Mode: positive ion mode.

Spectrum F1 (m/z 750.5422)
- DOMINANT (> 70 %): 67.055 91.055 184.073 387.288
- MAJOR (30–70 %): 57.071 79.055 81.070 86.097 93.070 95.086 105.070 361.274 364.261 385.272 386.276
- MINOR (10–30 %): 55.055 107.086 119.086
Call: Composition C43H77NO7P+; not identified further. Class: Glycerophospholipids. Estimated probability 0.96. It comes off at 4.0 min.
Peak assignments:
55.055 C4H7+
57.071 C4H9+
67.055 C5H7+
79.055 C6H7+
81.070 C6H9+
86.097 C5H12N+
91.055 C7H7+
93.070 C7H9+
95.086 C7H11+
105.070 C8H9+
107.086 C8H11+
119.086 C9H11+
184.073 C5H15NO4P+
361.274 C23H37O3+
364.261 C18H39NO4P+

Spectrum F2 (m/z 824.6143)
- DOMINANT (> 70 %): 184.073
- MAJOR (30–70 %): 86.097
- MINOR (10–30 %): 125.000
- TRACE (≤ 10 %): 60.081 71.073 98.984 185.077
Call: Composition C47H87NO8P+; not identified further. Class: Glycerophospholipids. Estimated probability 0.99. It comes off at 4.2 min.
Peak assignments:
60.081 C3H10N+
86.097 C5H12N+
125.000 C2H6O4P+
184.073 C5H15NO4P+

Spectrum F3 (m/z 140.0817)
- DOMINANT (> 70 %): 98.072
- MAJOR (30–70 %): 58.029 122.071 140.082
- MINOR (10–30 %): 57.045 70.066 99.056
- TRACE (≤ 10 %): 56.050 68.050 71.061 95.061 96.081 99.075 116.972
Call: Composition C6H10N3O+; not identified further. Estimated probability 0.99. It comes off at 4.2 min.
Peak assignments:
56.050 C3H6N+ loss of C3H4N2O
57.045 C2H5N2+ loss of C4H5NO
58.029 C2H4NO+ loss of C4H6N2
70.066 C4H8N+ loss of C2H2N2O
71.061 C3H7N2+ loss of C3H3NO
98.072 C4H8N3+ loss of C2H2O
99.056 C4H7N2O+ loss of C2H3N
122.071 C6H8N3+ loss of H2O
140.082 precursor

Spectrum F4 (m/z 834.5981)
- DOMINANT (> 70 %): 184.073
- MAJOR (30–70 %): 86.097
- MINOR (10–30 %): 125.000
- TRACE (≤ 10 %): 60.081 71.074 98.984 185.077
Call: PC 40:6, C48H84NO8P, [M+H]+; phosphatidylcholine by its class-specific fragments. It comes off at 4.1 min.
Peak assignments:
60.081 C3H10N+
86.097 C5H12N+
125.000 C2H6O4P+
184.073 C5H15NO4P+

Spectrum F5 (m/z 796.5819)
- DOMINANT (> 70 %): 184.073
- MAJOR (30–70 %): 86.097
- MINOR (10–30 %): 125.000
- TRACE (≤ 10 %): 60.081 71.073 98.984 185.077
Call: Composition C45H83NO8P+; not identified further. Class: Glycerophospholipids. Estimated probability 0.94. It comes off at 4.0 min.
Peak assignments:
60.081 C3H10N+
86.097 C5H12N+
125.000 C2H6O4P+
184.073 C5H15NO4P+

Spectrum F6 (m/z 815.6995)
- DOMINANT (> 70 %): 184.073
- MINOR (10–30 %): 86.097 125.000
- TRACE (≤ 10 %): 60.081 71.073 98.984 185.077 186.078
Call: sphingomyelin; SM 42:1;O2; C47H95N2O6P; [M+H]+. It comes off at 4.2 min.
Peak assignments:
60.081 C3H10N+
86.097 C5H12N+
125.000 C2H6O4P+
184.073 C5H15NO4P+

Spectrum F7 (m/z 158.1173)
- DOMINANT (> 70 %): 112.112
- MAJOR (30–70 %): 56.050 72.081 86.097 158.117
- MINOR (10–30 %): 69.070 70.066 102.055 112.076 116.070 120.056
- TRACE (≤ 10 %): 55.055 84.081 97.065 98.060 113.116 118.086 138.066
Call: Ion C8H16NO2+, likely [M+H]+ of C8H15NO2; structure open. Estimated probability 0.85. It comes off at 4.0 min.
Chance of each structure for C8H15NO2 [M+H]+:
2-(ethenylamino)-4-methylpentanoic acid, C=CNC(CC(C)C)C(=O)O: 13%
2-methyl-4-(2-methylpropyl)-1,3-oxazolidin-5-one, CC(C)CC1NC(C)OC1=O: 4%
other: 83%
Peak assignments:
55.055 C4H7+ loss of C4H9NO2
56.050 C3H6N+ loss of C5H10O2
69.070 C5H9+ loss of C3H7NO2
70.066 C4H8N+ loss of C4H8O2
72.081 C4H10N+ loss of C4H6O2
84.081 C5H10N+ loss of C3H6O2
86.097 C5H12N+ loss of C3H4O2
98.060 C5H8NO+ loss of C3H8O
102.055 C4H8NO2+ loss of C4H8
112.076 C6H10NO+ loss of C2H6O
112.112 C7H14N+ loss of CH2O2
116.070 C5H10NO2+ loss of C3H6
118.086 C5H12NO2+ loss of C3H4
158.117 precursor

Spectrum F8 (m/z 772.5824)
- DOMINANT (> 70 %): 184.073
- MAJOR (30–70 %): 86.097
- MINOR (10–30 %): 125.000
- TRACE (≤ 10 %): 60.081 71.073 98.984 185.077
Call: Composition C43H83NO8P+; not identified further. Class: Glycerophospholipids. Estimated probability 0.99. It comes off at 4.0 min.
Peak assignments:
60.081 C3H10N+
86.097 C5H12N+
125.000 C2H6O4P+
184.073 C5H15NO4P+

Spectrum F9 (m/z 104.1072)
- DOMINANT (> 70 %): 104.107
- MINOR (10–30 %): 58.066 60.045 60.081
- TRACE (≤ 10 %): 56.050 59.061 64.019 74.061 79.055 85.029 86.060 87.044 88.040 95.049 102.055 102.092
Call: Composition C5H14NO+; not identified further. Class: Organonitrogen compounds. May be an in-source fragment. Estimated probability 1.00. It comes off at 4.1 min.
Peak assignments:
56.050 C3H6N+ loss of C2H8O
58.066 C3H8N+ loss of C2H6O
60.045 C2H6NO+ loss of C3H8
60.081 C3H10N+ loss of C2H4O
104.107 precursor

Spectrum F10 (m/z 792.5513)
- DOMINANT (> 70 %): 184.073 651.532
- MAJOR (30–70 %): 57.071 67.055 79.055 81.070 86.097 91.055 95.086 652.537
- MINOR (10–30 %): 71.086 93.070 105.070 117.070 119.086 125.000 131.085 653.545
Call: Composition C45H79NO8P+; not identified further. Class: Glycerophospholipids. Estimated probability 0.99. It comes off at 4.2 min.
Peak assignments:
57.071 C4H9+
67.055 C5H7+
71.086 C5H11+
79.055 C6H7+
81.070 C6H9+
86.097 C5H12N+
91.055 C7H7+
93.070 C7H9+
95.086 C7H11+
105.070 C8H9+
117.070 C9H9+
119.086 C9H11+
125.000 C2H6O4P+
131.085 C10H11+
184.073 C5H15NO4P+

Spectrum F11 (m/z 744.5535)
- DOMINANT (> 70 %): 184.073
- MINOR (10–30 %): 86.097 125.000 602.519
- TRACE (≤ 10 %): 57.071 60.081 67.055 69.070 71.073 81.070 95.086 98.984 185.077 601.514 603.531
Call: Composition C41H79NO8P+; not identified further. Class: Glycerophospholipids. Estimated probability 0.99. It comes off at 3.9 min.
Peak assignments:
60.081 C3H10N+
67.055 C5H7+
81.070 C6H9+
86.097 C5H12N+
95.086 C7H11+
125.000 C2H6O4P+
184.073 C5H15NO4P+

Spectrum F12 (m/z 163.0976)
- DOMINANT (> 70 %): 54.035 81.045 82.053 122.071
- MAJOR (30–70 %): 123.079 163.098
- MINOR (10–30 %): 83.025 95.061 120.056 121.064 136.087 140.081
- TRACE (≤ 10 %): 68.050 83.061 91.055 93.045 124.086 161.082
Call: Composition C8H11N4+; not identified further. Estimated probability 1.00. It comes off at 4.2 min.
Peak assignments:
54.035 C3H4N+ loss of C5H7N3
68.050 C4H6N+ loss of C4H5N3
81.045 C4H5N2+ loss of C4H6N2
83.061 C4H7N2+ loss of C4H4N2
93.045 C5H5N2+ loss of C3H6N2
95.061 C5H7N2+ loss of C3H4N2
120.056 C6H6N3+ loss of C2H5N
121.064 C6H7N3+•
122.071 C6H8N3+ loss of C2H3N
123.079 C6H9N3+•
124.086 C6H10N3+ loss of C2HN
136.087 C7H10N3+ loss of HCN
163.098 precursor

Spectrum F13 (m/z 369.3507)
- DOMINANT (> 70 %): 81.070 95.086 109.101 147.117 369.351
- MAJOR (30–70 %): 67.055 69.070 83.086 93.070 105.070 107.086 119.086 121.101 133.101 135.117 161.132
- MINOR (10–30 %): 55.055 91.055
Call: Composition C27H45+; not identified further. Class: Steroids and steroid derivatives. Estimated probability 1.00. It comes off at 4.2 min.
Peak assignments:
55.055 C4H7+
67.055 C5H7+
69.070 C5H9+
81.070 C6H9+
83.086 C6H11+
91.055 C7H7+
93.070 C7H9+
95.086 C7H11+
105.070 C8H9+
107.086 C8H11+
109.101 C8H13+
119.086 C9H11+
121.101 C9H13+
133.101 C10H13+
135.117 C10H15+
147.117 C11H15+
161.132 C12H17+
369.351 precursor

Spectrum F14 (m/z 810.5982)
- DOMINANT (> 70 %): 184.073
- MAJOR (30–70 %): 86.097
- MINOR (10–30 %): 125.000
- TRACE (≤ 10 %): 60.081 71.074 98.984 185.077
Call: phosphatidylcholine; PC 38:4; C46H84NO8P; [M+H]+. It comes off at 4.2 min.
Peak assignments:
60.081 C3H10N+
86.097 C5H12N+
125.000 C2H6O4P+
184.073 C5H15NO4P+

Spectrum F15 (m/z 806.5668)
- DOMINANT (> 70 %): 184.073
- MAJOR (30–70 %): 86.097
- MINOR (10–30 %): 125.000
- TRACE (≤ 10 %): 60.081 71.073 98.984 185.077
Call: [M+H]+ of PC 38:6, C46H80NO8P (rule-based lipid annotation). It comes off at 4.1 min.
Peak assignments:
60.081 C3H10N+
86.097 C5H12N+
125.000 C2H6O4P+
184.073 C5H15NO4P+

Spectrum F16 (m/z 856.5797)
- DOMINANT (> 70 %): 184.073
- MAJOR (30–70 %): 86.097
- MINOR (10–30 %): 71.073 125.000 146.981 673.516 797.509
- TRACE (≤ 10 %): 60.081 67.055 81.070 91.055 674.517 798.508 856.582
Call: Lipid PC 42:9 (C50H82NO8P, [M+H]+); chains and positions are not fixed. Estimated probability 0.94. It comes off at 4.2 min.
Peak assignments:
60.081 C3H10N+
67.055 C5H7+
86.097 C5H12N+
91.055 C7H7+
125.000 C2H6O4P+
184.073 C5H15NO4P+
673.516 C38H74O7P+ loss of C12H9NO
797.509 C47H74O8P+ loss of C3H9N
798.508 C46H73NO8P+ loss of C4H10
856.582 precursor

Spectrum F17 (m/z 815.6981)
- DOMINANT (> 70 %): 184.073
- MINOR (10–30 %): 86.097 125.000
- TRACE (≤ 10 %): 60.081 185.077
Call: SM 42:1;O2, C47H95N2O6P, [M+H]+; sphingomyelin by its class-specific fragments. It comes off at 4.0 min.
Peak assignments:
60.081 C3H10N+
86.097 C5H12N+
125.000 C2H6O4P+
184.073 C5H15NO4P+

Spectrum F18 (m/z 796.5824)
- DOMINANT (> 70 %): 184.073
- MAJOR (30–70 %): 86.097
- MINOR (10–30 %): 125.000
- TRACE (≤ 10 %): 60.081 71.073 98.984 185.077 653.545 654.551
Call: Composition C45H83NO8P+; not identified further. Class: Glycerophospholipids. Estimated probability 0.94. It comes off at 4.2 min.
Peak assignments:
60.081 C3H10N+
86.097 C5H12N+
125.000 C2H6O4P+
184.073 C5H15NO4P+

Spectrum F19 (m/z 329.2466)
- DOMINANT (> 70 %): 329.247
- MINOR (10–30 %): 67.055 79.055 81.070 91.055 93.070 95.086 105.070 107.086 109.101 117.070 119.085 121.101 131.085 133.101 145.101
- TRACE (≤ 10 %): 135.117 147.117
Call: Composition C22H33O2+; not identified further. Estimated probability 1.00. It comes off at 3.9 min.
Peak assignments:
67.055 C5H7+
79.055 C6H7+
81.070 C6H9+
91.055 C7H7+
93.070 C7H9+
95.086 C7H11+
105.070 C8H9+
107.086 C8H11+
109.101 C8H13+
117.070 C9H9+
119.085 C9H11+
121.101 C9H13+
131.085 C10H11+ loss of C12H22O2
133.101 C10H13+ loss of C12H20O2
135.117 C10H15+ loss of C12H18O2
145.101 C11H13+ loss of C11H20O2
147.117 C11H15+ loss of C11H18O2
329.247 precursor

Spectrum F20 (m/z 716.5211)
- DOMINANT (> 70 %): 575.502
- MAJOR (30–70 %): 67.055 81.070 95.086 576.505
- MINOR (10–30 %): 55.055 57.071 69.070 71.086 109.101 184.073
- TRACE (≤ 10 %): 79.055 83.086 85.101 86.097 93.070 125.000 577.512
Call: Composition C39H75NO8P+; not identified further. Class: Glycerophospholipids. Estimated probability 1.00. It comes off at 4.1 min.
Peak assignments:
55.055 C4H7+
57.071 C4H9+
67.055 C5H7+
69.070 C5H9+
71.086 C5H11+
79.055 C6H7+
81.070 C6H9+
83.086 C6H11+
85.101 C6H13+
86.097 C5H12N+
93.070 C7H9+
95.086 C7H11+
109.101 C8H13+
125.000 C2H6O4P+
184.073 C5H15NO4P+
575.502 C37H67O4+ loss of C2H8NO4P

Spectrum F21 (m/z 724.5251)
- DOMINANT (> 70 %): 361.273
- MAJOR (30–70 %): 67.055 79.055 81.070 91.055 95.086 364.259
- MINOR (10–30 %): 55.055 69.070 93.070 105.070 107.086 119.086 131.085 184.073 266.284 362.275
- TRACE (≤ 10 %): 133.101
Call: Composition C41H75NO7P+; not identified further. Class: Glycerophospholipids. Estimated probability 1.00. It comes off at 3.9 min.
Peak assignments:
55.055 C4H7+
67.055 C5H7+
69.070 C5H9+
79.055 C6H7+
81.070 C6H9+
91.055 C7H7+
93.070 C7H9+
95.086 C7H11+
105.070 C8H9+
107.086 C8H11+
119.086 C9H11+
131.085 C10H11+
133.101 C10H13+
184.073 C5H15NO4P+
266.284 C18H36N+
361.273 C23H37O3+

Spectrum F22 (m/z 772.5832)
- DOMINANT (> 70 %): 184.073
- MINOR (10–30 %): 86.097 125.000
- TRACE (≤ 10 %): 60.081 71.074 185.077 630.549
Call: Composition C43H83NO8P+; not identified further. Class: Glycerophospholipids. Estimated probability 0.99. It comes off at 4.2 min.
Peak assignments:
60.081 C3H10N+
86.097 C5H12N+
125.000 C2H6O4P+
184.073 C5H15NO4P+
630.549 C40H72NO4+ loss of C3H11O4P

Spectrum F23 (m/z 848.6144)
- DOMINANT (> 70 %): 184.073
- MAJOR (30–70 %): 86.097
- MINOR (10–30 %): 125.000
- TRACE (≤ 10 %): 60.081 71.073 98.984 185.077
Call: Composition C49H87NO8P+; not identified further. Class: Glycerophospholipids. Estimated probability 0.99. It comes off at 4.1 min.
Peak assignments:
60.081 C3H10N+
86.097 C5H12N+
125.000 C2H6O4P+
184.073 C5H15NO4P+

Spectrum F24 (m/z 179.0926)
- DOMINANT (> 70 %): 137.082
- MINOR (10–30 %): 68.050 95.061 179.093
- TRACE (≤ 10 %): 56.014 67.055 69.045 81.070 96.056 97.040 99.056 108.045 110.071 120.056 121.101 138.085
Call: Composition C8H11N4O+; not identified further. Estimated probability 1.00. It comes off at 4.2 min.
Peak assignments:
56.014 C2H2NO+ loss of C6H9N3
68.050 C4H6N+ loss of C4H5N3O
69.045 C3H5N2+ loss of C5H6N2O
95.061 C5H7N2+ loss of C3H4N2O
96.056 C4H6N3+ loss of C4H5NO
97.040 C4H5N2O+ loss of C4H6N2
99.056 C4H7N2O+ loss of C4H4N2
110.071 C5H8N3+ loss of C3H3NO
120.056 C6H6N3+ loss of C2H5NO
137.082 C6H9N4+ loss of C2H2O
179.093 precursor

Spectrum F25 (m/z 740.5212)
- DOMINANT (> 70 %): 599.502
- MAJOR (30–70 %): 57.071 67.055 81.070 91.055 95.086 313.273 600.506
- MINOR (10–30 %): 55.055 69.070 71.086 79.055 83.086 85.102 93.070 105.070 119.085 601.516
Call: Composition C41H75NO8P+; not identified further. Class: Glycerophospholipids. Estimated probability 1.00. It comes off at 4.2 min.
Peak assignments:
55.055 C4H7+
57.071 C4H9+
67.055 C5H7+
69.070 C5H9+
71.086 C5H11+
79.055 C6H7+
81.070 C6H9+
83.086 C6H11+
85.102 C6H13+
91.055 C7H7+
93.070 C7H9+
95.086 C7H11+
105.070 C8H9+
119.085 C9H11+
313.273 C19H37O3+
599.502 C39H67O4+ loss of C2H8NO4P

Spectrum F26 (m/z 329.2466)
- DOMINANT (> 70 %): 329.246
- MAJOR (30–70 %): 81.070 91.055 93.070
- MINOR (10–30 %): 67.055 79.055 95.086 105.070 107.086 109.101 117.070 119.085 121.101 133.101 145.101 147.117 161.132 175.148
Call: Composition C22H33O2+; not identified further. Estimated probability 1.00. It comes off at 4.1 min.
Peak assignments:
67.055 C5H7+
79.055 C6H7+
81.070 C6H9+
91.055 C7H7+
93.070 C7H9+
95.086 C7H11+
105.070 C8H9+
107.086 C8H11+
109.101 C8H13+
117.070 C9H9+
119.085 C9H11+
121.101 C9H13+
133.101 C10H13+ loss of C12H20O2
145.101 C11H13+ loss of C11H20O2
147.117 C11H15+ loss of C11H18O2
161.132 C12H17+ loss of C10H16O2
175.148 C13H19+ loss of C9H14O2
329.246 precursor

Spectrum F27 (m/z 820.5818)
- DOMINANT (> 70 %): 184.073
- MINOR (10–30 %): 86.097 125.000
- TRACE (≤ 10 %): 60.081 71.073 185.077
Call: Composition C47H83NO8P+; not identified further. Class: Glycerophospholipids. Estimated probability 0.99. It comes off at 4.1 min.
Peak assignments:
60.081 C3H10N+
86.097 C5H12N+
125.000 C2H6O4P+
184.073 C5H15NO4P+

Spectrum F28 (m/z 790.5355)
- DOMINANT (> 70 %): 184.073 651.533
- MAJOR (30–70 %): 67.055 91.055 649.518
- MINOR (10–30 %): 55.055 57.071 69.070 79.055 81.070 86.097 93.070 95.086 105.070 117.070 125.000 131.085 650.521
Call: Composition C45H77NO8P+; not identified further. Class: Glycerophospholipids. Estimated probability 0.91. It comes off at 4.0 min.
Peak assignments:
55.055 C4H7+
57.071 C4H9+
67.055 C5H7+
69.070 C5H9+
79.055 C6H7+
81.070 C6H9+
86.097 C5H12N+
91.055 C7H7+
93.070 C7H9+
95.086 C7H11+
105.070 C8H9+
117.070 C9H9+
125.000 C2H6O4P+
131.085 C10H11+
184.073 C5H15NO4P+
651.533 C43H71O4+ loss of C2H6NO4P

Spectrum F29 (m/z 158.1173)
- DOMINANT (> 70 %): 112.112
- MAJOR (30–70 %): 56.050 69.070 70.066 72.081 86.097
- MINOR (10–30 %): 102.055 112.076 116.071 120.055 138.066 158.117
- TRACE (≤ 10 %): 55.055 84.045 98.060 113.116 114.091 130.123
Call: Ion C8H16NO2+, likely [M+H]+ of C8H15NO2; structure open. Estimated probability 0.84. It comes off at 4.2 min.
Chance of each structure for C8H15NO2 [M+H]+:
2-(ethenylamino)-4-methylpentanoic acid, C=CNC(CC(C)C)C(=O)O: 12%
2-methyl-4-(2-methylpropyl)-1,3-oxazolidin-5-one, CC(C)CC1NC(C)OC1=O: 4%
other: 84%
Peak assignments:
56.050 C3H6N+ loss of C5H10O2
69.070 C5H9+ loss of C3H7NO2
70.066 C4H8N+ loss of C4H8O2
72.081 C4H10N+ loss of C4H6O2
84.045 C4H6NO+ loss of C4H10O
86.097 C5H12N+ loss of C3H4O2
98.060 C5H8NO+ loss of C3H8O
102.055 C4H8NO2+ loss of C4H8
112.076 C6H10NO+ loss of C2H6O
112.112 C7H14N+ loss of CH2O2
114.091 C6H12NO+ loss of C2H4O
116.071 C5H10NO2+ loss of C3H6
130.123 C7H16NO+ loss of CO
158.117 precursor

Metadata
Organism or sample type: Mus musculus
MS platform: Q Exactive Plus
Study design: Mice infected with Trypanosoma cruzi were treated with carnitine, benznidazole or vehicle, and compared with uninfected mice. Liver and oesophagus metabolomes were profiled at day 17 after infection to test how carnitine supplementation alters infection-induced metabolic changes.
Sample metadata: strain: C3H/HeJ; material: liver; time: 17 days after infection; treatment: infected, benznidazole; health: acute Chagas disease; method: C8 column, positive mode, Q Exactive Plus
Title: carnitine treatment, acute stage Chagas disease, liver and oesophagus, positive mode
